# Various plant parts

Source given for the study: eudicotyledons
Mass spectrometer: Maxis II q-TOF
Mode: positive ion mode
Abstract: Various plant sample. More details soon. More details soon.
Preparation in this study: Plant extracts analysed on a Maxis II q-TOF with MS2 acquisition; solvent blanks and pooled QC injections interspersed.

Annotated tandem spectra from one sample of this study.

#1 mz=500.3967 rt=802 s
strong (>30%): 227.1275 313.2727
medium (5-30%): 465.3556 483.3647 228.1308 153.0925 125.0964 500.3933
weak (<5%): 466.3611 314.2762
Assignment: C28H54NO6+; most likely C28H50O6 as [M+NH4]+. No structure assigned. Likely class: Glycerolipids. (p = 0.97).
Peak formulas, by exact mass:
125.0964: C8H13O+
227.1275: C12H19O4+
313.2727: C19H37O3+ loss of C9H17NO3
465.3556: C28H49O5+ loss of H2O + NH3
500.3933: precursor

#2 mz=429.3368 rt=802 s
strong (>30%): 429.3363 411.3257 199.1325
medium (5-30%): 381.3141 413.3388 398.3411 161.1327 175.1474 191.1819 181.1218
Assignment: Composition C28H45O3+; not identified further. (p = 0.99).
Peak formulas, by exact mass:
181.1218: C11H17O2+
199.1325: C11H19O3+
381.3141: C27H41O+ loss of CH4O2
411.3257: C28H43O2+ loss of H2O
429.3363: precursor

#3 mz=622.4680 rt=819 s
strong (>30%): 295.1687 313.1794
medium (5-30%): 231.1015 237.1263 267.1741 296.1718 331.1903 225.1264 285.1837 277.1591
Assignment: C36H64NO7+; most likely C36H60O7 as [M+NH4]+. No structure assigned. Likely class: Prenol lipids. (p = 0.97).
Peak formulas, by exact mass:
225.1264: C16H17O+
231.1015: C14H15O3+
237.1263: C17H17O+
267.1741: C19H23O+
277.1591: C20H21O+
285.1837: C19H25O2+
295.1687: C20H23O2+
313.1794: C20H25O3+
331.1903: C20H27O4+

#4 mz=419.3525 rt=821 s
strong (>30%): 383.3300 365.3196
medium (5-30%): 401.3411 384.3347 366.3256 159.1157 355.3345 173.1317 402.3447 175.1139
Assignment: C27H47O3+; most likely C27H46O3 as [M+H]+. No structure assigned. Likely class: Steroids and steroid derivatives. (p = 0.97).
Peak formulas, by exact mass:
173.1317: C13H17+
355.3345: C26H43+ loss of CH2O2 + H2O
365.3196: C27H41+ loss of 3 H2O
383.3300: C27H43O+ loss of 2 H2O
401.3411: C27H45O2+ loss of H2O

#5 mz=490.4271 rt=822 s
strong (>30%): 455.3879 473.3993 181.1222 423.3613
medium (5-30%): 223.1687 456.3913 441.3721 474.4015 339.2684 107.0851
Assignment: C31H56NO3+; most likely C31H52O3 as [M+NH4]+. No structure assigned. (p = 1.00).
Peak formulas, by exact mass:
107.0851: C8H11+
181.1222: C11H17O2+
223.1687: C14H23O2+
423.3613: C30H47O+ loss of CH9NO2
441.3721: C30H49O2+ loss of CH7NO
455.3879: C31H51O2+ loss of H2O + NH3
473.3993: C31H53O3+ loss of NH3

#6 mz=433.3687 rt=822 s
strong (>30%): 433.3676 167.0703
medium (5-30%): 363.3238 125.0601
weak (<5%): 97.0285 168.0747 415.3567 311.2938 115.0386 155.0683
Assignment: Best ion formula, uncertain: C28H49O3+. (p = 0.55).
Peak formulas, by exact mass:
97.0285: C5H5O2+
125.0601: C7H9O2+
167.0703: C9H11O3+
363.3238: C24H43O2+ loss of C4H6O
433.3676: precursor

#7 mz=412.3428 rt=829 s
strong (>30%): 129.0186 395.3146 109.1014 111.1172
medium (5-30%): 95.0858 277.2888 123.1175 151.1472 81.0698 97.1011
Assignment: C24H46NO4+; most likely C24H42O4 as [M+NH4]+. No structure assigned. (p = 0.95).
Peak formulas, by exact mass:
81.0698: C6H9+
95.0858: C7H11+
97.1011: C7H13+
109.1014: C8H13+
111.1172: C8H15+
129.0186: C5H5O4+
151.1472: C11H19+
277.2888: C20H37+ loss of C4H9NO4
395.3146: C24H43O4+ loss of NH3

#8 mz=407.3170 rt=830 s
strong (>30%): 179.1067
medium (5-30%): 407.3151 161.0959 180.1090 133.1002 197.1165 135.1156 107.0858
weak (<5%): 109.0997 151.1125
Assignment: C25H43O4+; most likely C25H42O4 as [M+H]+. No structure assigned. (p = 0.91).
Peak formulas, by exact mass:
107.0858: C8H11+
161.0959: C11H13O+
179.1067: C11H15O2+
197.1165: C11H17O3+
407.3151: precursor
Ranked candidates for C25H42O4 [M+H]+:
CCCCCCCCCCCCCC(=O)OC1CC(C)(C)C2=CC(=O)OC2(C)C1 (in silico), p=21%
something else, p=79%
